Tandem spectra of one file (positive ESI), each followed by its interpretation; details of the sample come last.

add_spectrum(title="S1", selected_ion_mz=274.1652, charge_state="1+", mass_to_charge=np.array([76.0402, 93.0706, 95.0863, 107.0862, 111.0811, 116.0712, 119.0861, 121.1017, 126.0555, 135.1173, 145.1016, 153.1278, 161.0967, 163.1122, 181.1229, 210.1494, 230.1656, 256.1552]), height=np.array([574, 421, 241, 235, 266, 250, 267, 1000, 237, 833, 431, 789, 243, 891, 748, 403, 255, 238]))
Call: Ion C13H24NO5+, likely [M+H]+ of C13H23NO5; structure open. Class: Carboxylic acids and derivatives. Estimated probability 0.85. Eluted at 10.8 min.
Assigned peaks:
  256.1552 C13H22NO4+ (H2O lost)
  210.1494 C12H20NO2+ (CH2O2 + H2O lost)
  181.1229 C11H17O2+ (C2H7NO3 lost)
  163.1122 C11H15O+
  161.0967 C11H13O+
  153.1278 C10H17O+
  145.1016 C11H13+
  135.1173 C10H15+
  126.0555 C6H8NO2+
  121.1017 C9H13+
  119.0861 C9H11+
  116.0712 C5H10NO2+
  111.0811 C7H11O+
  107.0862 C8H11+
  95.0863 C7H11+
  93.0706 C7H9+
  76.0402 C2H6NO2+

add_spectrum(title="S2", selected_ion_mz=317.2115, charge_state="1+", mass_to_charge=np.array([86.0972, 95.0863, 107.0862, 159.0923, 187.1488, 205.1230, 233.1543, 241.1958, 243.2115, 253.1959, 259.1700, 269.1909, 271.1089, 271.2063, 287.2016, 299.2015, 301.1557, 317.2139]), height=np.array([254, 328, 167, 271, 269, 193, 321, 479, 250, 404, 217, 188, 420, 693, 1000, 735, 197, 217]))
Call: Formula only (level 4): ion C20H29O3+; adduct uncertain. Eluted at 10.9 min.
Assigned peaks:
  317.2139 C20H29O3+ (precursor)
  299.2015 C20H27O2+ (H2O lost)
  287.2016 C19H27O2+ (CH2O lost)
  271.2063 C19H27O+ (CH2O2 lost)
  269.1909 C19H25O+ (CH4O2 lost)
  259.1700 C17H23O2+ (C3H6O lost)
  253.1959 C19H25+ (CH2O2 + H2O lost)
  243.2115 C18H27+ (C2H2O3 lost)
  241.1958 C18H25+ (C2H4O3 lost)
  233.1543 C15H21O2+ (C5H8O lost)
  205.1230 C13H17O2+
  187.1488 C14H19+
  107.0862 C8H11+
  95.0863 C7H11+

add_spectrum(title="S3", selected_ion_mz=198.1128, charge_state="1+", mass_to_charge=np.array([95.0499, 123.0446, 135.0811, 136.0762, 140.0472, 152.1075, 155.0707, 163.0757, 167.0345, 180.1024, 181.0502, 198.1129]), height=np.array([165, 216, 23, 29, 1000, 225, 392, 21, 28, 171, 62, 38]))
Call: The ion is C10H16NO3+. Estimated probability 1.00. Eluted at 10.9 min.
Assigned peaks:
  198.1129 C10H16NO3+ (precursor)
  180.1024 C10H14NO2+ (H2O lost)
  155.0707 C8H11O3+ (C2H5N lost)
  152.1075 C9H14NO+ (CH2O2 lost)
  140.0472 C7H8O3+•
  123.0446 C7H7O2+ (C3H9NO lost)
  95.0499 C6H7O+

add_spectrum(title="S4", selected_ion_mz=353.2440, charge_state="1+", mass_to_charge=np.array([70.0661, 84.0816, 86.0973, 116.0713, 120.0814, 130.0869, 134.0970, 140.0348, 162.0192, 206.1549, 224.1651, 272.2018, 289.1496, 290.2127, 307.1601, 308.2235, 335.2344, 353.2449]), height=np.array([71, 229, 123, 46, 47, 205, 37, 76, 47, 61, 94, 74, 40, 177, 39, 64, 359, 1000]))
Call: Formula C19H32N2O4 ([M+H]+), rings plus double bonds: 5. No structure assigned. Eluted at 10.8 min.
Assigned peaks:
  353.2449 C19H33N2O4+ (precursor)
  335.2344 C19H31N2O3+ (H2O lost)
  308.2235 C18H30NO3+ (CH3NO lost)
  290.2127 C18H28NO2+ (CH5NO2 lost)
  272.2018 C18H26NO+ (CH7NO3 lost)
  224.1651 C13H22NO2+
  206.1549 C13H20NO+
  140.0348 C6H6NO3+
  134.0970 C9H12N+
  130.0869 C6H12NO2+
  120.0814 C8H10N+
  116.0713 C5H10NO2+
  86.0973 C5H12N+
  84.0816 C5H10N+
  70.0661 C4H8N+

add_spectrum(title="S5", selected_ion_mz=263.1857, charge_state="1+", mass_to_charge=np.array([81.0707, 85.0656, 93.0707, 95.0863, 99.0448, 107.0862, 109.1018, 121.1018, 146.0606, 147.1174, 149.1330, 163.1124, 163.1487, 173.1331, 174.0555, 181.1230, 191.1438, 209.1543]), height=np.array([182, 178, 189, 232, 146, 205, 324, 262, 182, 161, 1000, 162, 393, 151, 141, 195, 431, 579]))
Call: Ion C13H27O5+, likely [M+H]+ of C13H26O5; structure open. Estimated probability 0.75. Eluted at 10.8 min.
Assigned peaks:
  209.1543 C13H21O2+ (3 H2O lost)
  191.1438 C13H19O+ (H8O4 lost)
  181.1230 C11H17O2+ (C2H10O3 lost)
  173.1331 C13H17+ (H10O5 lost)
  163.1487 C12H19+
  163.1124 C11H15O+
  149.1330 C11H17+
  147.1174 C11H15+
  121.1018 C9H13+
  109.1018 C8H13+
  107.0862 C8H11+
  99.0448 C5H7O2+
  95.0863 C7H11+
  93.0707 C7H9+
  85.0656 C5H9O+
  81.0707 C6H9+

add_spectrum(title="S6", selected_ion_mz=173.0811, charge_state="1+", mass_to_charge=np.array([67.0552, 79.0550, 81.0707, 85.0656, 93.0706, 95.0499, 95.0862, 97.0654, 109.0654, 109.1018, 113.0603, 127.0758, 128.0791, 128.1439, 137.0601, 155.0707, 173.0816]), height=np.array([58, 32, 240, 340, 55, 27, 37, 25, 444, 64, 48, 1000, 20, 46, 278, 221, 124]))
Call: The ion is C8H13O4+. Estimated probability 1.00. Eluted at 10.9 min.
Assigned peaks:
  173.0816 C8H13O4+ (precursor)
  155.0707 C8H11O3+ (H2O lost)
  137.0601 C8H9O2+ (2 H2O lost)
  127.0758 C7H11O2+ (CH2O2 lost)
  113.0603 C6H9O2+ (C2H4O2 lost)
  109.0654 C7H9O+ (CH2O2 + H2O lost)
  93.0706 C7H9+ (CH4O4 lost)
  85.0656 C5H9O+ (C3H4O3 lost)
  81.0707 C6H9+ (C2H4O4 lost)
  67.0552 C5H7+

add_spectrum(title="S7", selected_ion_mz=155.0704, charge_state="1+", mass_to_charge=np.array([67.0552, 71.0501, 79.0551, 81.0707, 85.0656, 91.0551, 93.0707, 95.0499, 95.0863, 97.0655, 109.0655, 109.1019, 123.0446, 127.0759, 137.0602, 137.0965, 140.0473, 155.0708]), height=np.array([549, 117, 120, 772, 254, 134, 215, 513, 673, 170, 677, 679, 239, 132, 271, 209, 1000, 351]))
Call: The ion is C8H11O3+. Estimated probability 1.00. Possibly an in-source product of S3. Eluted at 10.9 min.
Assigned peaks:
  155.0708 C8H11O3+ (precursor)
  140.0473 C7H8O3+•
  137.0602 C8H9O2+ (H2O lost)
  127.0759 C7H11O2+ (CO lost)
  123.0446 C7H7O2+ (CH4O lost)
  109.0655 C7H9O+ (CH2O2 lost)
  97.0655 C6H9O+ (C2H2O2 lost)
  95.0499 C6H7O+ (C2H4O2 lost)
  93.0707 C7H9+ (CH2O3 lost)
  91.0551 C7H7+ (CH2O2 + H2O lost)
  85.0656 C5H9O+ (C3H2O2 lost)
  81.0707 C6H9+ (C2H2O3 lost)
  79.0551 C6H7+ (C2H4O3 lost)
  71.0501 C4H7O+ (C4H4O2 lost)
  67.0552 C5H7+ (C3H4O3 lost)

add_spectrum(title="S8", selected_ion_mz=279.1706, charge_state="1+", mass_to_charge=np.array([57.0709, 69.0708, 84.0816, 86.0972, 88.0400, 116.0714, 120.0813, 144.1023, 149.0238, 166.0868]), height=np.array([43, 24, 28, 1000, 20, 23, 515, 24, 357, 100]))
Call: Level 3: C15H22N2O3 | [M+H]+ | H-Leu-Phe-OH or isomer | CC(C)CC(N)C(=O)NC(Cc1ccccc1)C(=O)O. Eluted at 10.9 min.
Assigned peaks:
  166.0868 C9H12NO2+
  149.0238 C8H5O3+
  120.0813 C8H10N+
  116.0714 C5H10NO2+
  88.0400 C3H6NO2+
  86.0972 C5H12N+
  84.0816 C5H10N+
  69.0708 C5H9+

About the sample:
Source: Mus musculus
Acquired on: Q-Exactive
Study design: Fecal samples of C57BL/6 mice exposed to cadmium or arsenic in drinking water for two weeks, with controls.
Sample: material: feces; method: nanoLC Q-Exactive positive DDA; time: 2 weeks exposure; strain: C57BL/6; medium: drinking water
Study: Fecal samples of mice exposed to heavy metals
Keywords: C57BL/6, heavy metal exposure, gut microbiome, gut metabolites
